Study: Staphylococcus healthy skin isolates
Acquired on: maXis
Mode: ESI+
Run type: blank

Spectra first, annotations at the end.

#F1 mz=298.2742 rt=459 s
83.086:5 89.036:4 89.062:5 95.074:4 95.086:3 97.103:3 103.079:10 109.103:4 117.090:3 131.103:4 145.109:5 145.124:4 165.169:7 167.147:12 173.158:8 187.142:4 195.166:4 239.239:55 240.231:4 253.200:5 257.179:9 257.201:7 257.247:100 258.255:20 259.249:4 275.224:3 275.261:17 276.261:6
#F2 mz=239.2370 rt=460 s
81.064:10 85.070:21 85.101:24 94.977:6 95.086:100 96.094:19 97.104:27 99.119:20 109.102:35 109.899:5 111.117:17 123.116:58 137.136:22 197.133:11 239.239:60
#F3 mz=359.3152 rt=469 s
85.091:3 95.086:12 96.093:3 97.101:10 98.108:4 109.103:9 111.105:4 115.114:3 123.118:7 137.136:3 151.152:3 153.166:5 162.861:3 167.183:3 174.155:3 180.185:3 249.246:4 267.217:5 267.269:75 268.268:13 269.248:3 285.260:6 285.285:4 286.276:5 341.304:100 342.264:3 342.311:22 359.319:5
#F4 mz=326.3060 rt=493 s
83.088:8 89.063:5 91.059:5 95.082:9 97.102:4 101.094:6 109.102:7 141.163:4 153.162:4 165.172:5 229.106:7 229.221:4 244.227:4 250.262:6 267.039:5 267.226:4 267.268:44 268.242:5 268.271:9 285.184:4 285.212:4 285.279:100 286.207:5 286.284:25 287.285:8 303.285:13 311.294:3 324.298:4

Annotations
F1 (298.2742): Composition C18H36NO2+; not identified further.
Peak formulas, by exact mass: 257.247 C16H33O2+ (loss of C2H3N); 240.231 C15H30NO+ (loss of C3H6O); 239.239 C16H31O+ (loss of C2H5NO); 109.103 C8H13+ (loss of C10H23NO2); 83.086 C6H11+
F2 (239.2370): Composition C16H31O+; not identified further.
Peak formulas, by exact mass: 239.239 precursor; 123.116 C9H15+ (loss of C7H16O); 111.117 C8H15+ (loss of C8H16O); 109.102 C8H13+ (loss of C8H18O); 95.086 C7H11+ (loss of C9H20O); 85.101 C6H13+ (loss of C10H18O)
F3 (359.3152): Composition C21H43O4+; not identified further. Class: Glycerolipids.
Peak formulas, by exact mass: 359.319 precursor; 341.304 C21H41O3+ (loss of H2O); 267.269 C18H35O+ (loss of C3H8O3); 123.118 C9H15+; 97.101 C7H13+; 95.086 C7H11+
F4 (326.3060): Composition C20H40NO2+; not identified further.
Peak formulas, by exact mass: 285.279 C18H37O2+ (loss of C2H3N); 267.268 C18H35O+ (loss of C2H5NO); 153.162 C11H21+ (loss of C9H19NO2); 141.163 C10H21+ (loss of C10H19NO2); 109.102 C8H13+
